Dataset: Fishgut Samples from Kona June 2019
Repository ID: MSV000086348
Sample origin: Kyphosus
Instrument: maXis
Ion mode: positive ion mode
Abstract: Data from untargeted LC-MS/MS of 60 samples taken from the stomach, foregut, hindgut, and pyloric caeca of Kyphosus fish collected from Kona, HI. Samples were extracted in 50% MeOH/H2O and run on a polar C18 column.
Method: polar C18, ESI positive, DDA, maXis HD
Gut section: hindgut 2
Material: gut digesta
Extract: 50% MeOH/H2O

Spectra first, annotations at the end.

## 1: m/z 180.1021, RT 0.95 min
strong (>30%): 121.0886 [C8H11N+•] 180.1022 [C10H14NO2+ (precursor)]
medium (5-30%): 91.0546 [C7H7+ (C3H7NO2 lost)] 95.0489 [C6H7O+ (C4H7NO lost)] 106.0654 [C7H8N+ (C3H6O2 lost)] 119.0502 [C8H7O+ (C2H7NO lost)] 120.0806 [C8H10N+ (C2H4O2 lost)] 122.0922 136.0771
weak (<5%): 123.0450 [C7H7O2+ (C3H7N lost)] 134.0966
## 2: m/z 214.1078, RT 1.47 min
strong (>30%): 122.0961 [C8H12N+ (C2H4O4 lost)] 168.1017 [C9H14NO2+ (CH2O2 lost)]
medium (5-30%): 80.0490 [C5H6N+] 81.0699 [C6H9+] 93.0701 [C7H9+] 95.0865 [C7H11+] 105.0703 [C8H9+] 107.0722 108.0802 [C7H10N+] 109.0651 [C7H9O+] 109.0896 112.0402 [C5H6NO2+] 121.0656 [C8H9O+ (C2H7NO3 lost)] 123.0815 [C8H11O+ (C2H5NO3 lost)] 123.0999 126.0544 [C6H8NO2+ (C4H8O2 lost)] 150.0920 [C9H12NO+ (CH2O2 + H2O lost)] 214.1084 [C10H16NO4+ (precursor)]
## 3: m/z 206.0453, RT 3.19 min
strong (>30%): 132.0451 [C8H6NO+ (C2H2O3 lost)] 160.0402 [C9H6NO2+ (CH2O2 lost)] 178.0504 [C9H8NO3+ (CO lost)]
medium (5-30%): 104.0503 [C7H6N+] 133.0488 179.0531
weak (<5%): 105.0330
## 4: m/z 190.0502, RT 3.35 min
strong (>30%): 116.0492 [C8H6N+ (C2H2O3 lost)] 144.0443 [C9H6NO+ (CH2O2 lost)] 162.0551 [C9H8NO2+ (CO lost)]
medium (5-30%): 89.0392 [C7H5+] 145.0473 163.0564
weak (<5%): 117.0519
## 5: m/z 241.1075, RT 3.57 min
strong (>30%): 135.0806 [C9H11O+]
medium (5-30%): 91.0525 105.0690 107.0867 [C8H11+] 109.0648 [C7H9O+] 121.1018 [C9H13+] 131.0844 136.0839 137.0601 [C8H9O2+] 147.0811 [C10H11O+ (C2H6O4 lost)] 148.0879 [C10H12O+•] 149.0957 [C10H13O+ (C2H4O4 lost)] 151.0757 [C9H11O2+ (C3H6O3 lost)] 159.0803 [C11H11O+ (CH6O4 lost)] 163.0762 [C10H11O2+ (C2H6O3 lost)] 177.0912 [C11H13O2+ (CH2O2 + H2O lost)] 181.0876 193.0861 [C11H13O3+ (CH4O2 lost)]
## 6: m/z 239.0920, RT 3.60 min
strong (>30%): 135.0807 [C9H11O+] 137.0596 [C8H9O2+] 148.0880 [C10H12O+•] 151.0756 [C9H11O2+ (C3H4O3 lost)] 193.0861 [C11H13O3+ (CH2O2 lost)]
medium (5-30%): 91.0545 [C7H7+] 105.0700 [C8H9+] 107.0853 [C8H11+] 119.0858 [C9H11+] 121.0647 [C8H9O+] 131.0861 [C10H11+] 147.0804 [C10H11O+ (C2H4O4 lost)] 149.0960 [C10H13O+ (C2H2O4 lost)] 152.0787 165.0921 [C10H13O2+ (C2H2O3 lost)] 175.0760 [C11H11O2+ (CH2O2 + H2O lost)] 177.0915 [C11H13O2+ (CH2O3 lost)] 194.0883
## 7: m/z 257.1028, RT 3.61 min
strong (>30%): 147.0804 [C10H11O+] 151.0753 [C9H11O2+] 193.0862 [C11H13O3+ (CH2O2 + H2O lost)]
medium (5-30%): 91.0543 [C7H7+] 119.0861 [C9H11+] 135.0808 [C9H11O+] 137.0602 [C8H9O2+] 148.0877 [C10H12O+•] 149.0961 [C10H13O+] 152.0789 165.0909 [C10H13O2+ (C2H4O4 lost)] 175.0754 [C11H11O2+ (CH6O4 lost)] 194.0895
weak (<5%): 123.0805 136.0849 137.0961 [C9H13O+] 179.0701 [C10H11O3+ (C2H6O3 lost)]
## 8: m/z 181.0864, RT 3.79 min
strong (>30%): 135.0807 [C9H11O+ (CH2O2 lost)]
medium (5-30%): 79.0546 [C6H7+] 91.0544 [C7H7+ (C3H6O3 lost)] 136.0848
weak (<5%): 105.0693 [C8H9+ (C2H4O3 lost)] 107.0854 121.0657 122.0728
## 9: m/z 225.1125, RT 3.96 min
strong (>30%): 121.0650 [C8H9O+] 135.0806 [C9H11O+ (C3H6O3 lost)]
medium (5-30%): 77.0384 [C6H5+] 79.0543 [C6H7+] 91.0543 [C7H7+] 93.0704 [C7H9+] 95.0500 [C6H7O+] 105.0705 [C8H9+] 136.0842 139.0761 [C8H11O2+ (C4H6O2 lost)] 149.0969 [C10H13O+ (C2H4O3 lost)] 163.0759 [C10H11O2+ (C2H6O2 lost)] 181.0854 [C10H13O3+ (C2H4O lost)] 195.1010 [C11H15O3+ (CH2O lost)]
weak (<5%): 122.0695 131.0864 153.0906 [C9H13O2+ (C3H4O2 lost)] 161.0955 [C11H13O+ (CH2O2 + H2O lost)]
## 10: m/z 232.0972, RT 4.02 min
strong (>30%): 158.0615 175.0631 [C10H9NO2+•] 190.0871 [C11H12NO2+ (C2H2O lost)]
medium (5-30%): 95.0842 107.0847 [C8H11+] 130.0662 [C9H8N+] 147.0667 157.0496 160.0408 160.0758 [C10H10NO+ (C3H4O2 lost)] 172.0758 [C11H10NO+ (C2H4O2 lost)] 173.0841 [C11H11NO+•] 174.0544 [C10H8NO2+ (C3H6O lost)] 176.0672 185.0462 191.0923 200.0708 [C12H10NO2+ (CH4O lost)]
weak (<5%): 132.0461
## 11: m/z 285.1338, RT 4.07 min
strong (>30%): 161.0966 [C11H13O+] 175.1114 [C12H15O+] 207.1019 [C12H15O3+ (C2H6O3 lost)]
medium (5-30%): 119.0859 [C9H11+] 133.1007 [C10H13+] 135.0797 143.0861 [C11H11+] 147.0801 [C10H11O+] 147.1177 [C11H15+] 162.1015 176.1152 189.0910 [C12H13O2+ (C2H8O4 lost)] 203.1060 208.1057 221.1172 [C13H17O3+ (CH2O2 + H2O lost)] 249.1132 [C14H17O4+ (2 H2O lost)]
weak (<5%): 157.1019 [C12H13+] 165.0922 [C10H13O2+]
## 12: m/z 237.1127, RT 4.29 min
strong (>30%): 135.0811 [C9H11O+] 137.0607 [C8H9O2+] 177.0919 [C11H13O2+ (C2H4O2 lost)] 179.0702 [C10H11O3+ (C3H6O lost)]
medium (5-30%): 79.0542 [C6H7+] 91.0557 93.0707 [C7H9+] 105.0697 [C8H9+] 117.0693 [C9H9+] 119.0857 [C9H11+] 129.0711 [C10H9+] 133.1014 [C10H13+] 134.0743 135.0457 149.0969 [C10H13O+ (C3H4O3 lost)] 151.0747 [C9H11O2+ (C4H6O2 lost)] 161.0591 [C10H9O2+ (C3H8O2 lost)] 193.0857 [C11H13O3+ (C2H4O lost)]

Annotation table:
1 (180.1021): Likely formula C10H13NO2 ([M+H]+, ion C10H14NO2+). Class: Pyridines and derivatives.
2 (214.1078): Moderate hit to kainic acid, C=C(C)C1CNC(C(=O)O)C1CC(=O)O; C10H15NO4 as [M+H]+. The formula is firmer than the structure.
3 (206.0453): Level 2: xanthurenic acid | C10H7NO4 | [M+H]+ | O=C(O)c1cc(O)c2cccc(O)c2n1
4 (190.0502): Putatively Kynurenic acid (C10H7NO3, [M+H]+): O=C(O)c1cc(=O)c2ccccc2[nH]1 The isomer 1-oxo-1,2-dihydroisoquinoline-3-carboxylic acid (O=C(O)c1cc2ccccc2c(=O)[nH]1) fits about as well.
5 (241.1075): Likely formula C12H16O5 ([M+H]+, ion C12H17O5+).
Possible structures for C12H16O5 [M+H]+ (probability): 26% 3,4-dimethyl-5-carboxyethyl-2-furanpropanoic acid, Cc1c(CCC(=O)O)oc(CCC(=O)O)c1C | 5% 3-methyl-5-carboxypropyl-2-furanpropanoic acid, Cc1cc(CCCC(=O)O)oc1CCC(=O)O | 69% not listed
6 (239.0920): Likely formula C12H14O5 ([M+H]+, ion C12H15O5+).
7 (257.1028): Likely formula C12H16O6 ([M+H]+, ion C12H17O6+).
Possible structures for C12H16O6 [M+H]+ (probability): 7% Paralactonic acid D, CC1C=C(CCC(=O)O)C(=O)OC1CCC(=O)O | 4% CC1(C)CC(=O)C(C(CC(=O)O)C(=O)O)=C(O)C1 | 89% not listed
8 (181.0864): Likely formula C10H12O3 ([M+H]+, ion C10H13O3+).
9 (225.1125): Likely formula C12H16O4 ([M+H]+, ion C12H17O4+).
10 (232.0972): The ion is C13H14NO3+.
11 (285.1338): Likely formula C14H20O6 ([M+H]+, ion C14H21O6+).
12 (237.1127): Likely formula C13H16O4 ([M+H]+, ion C13H17O4+).
Possible structures for C13H16O4 [M+H]+ (probability): 7% CC(=O)C=CC=CC1=C(CC(C)O)C(=O)OC1 | 3% [1-(4-methoxyphenyl)-3-oxobutyl] acetate, COc1ccc(C(CC(C)=O)OC(C)=O)cc1 | 90% not listed
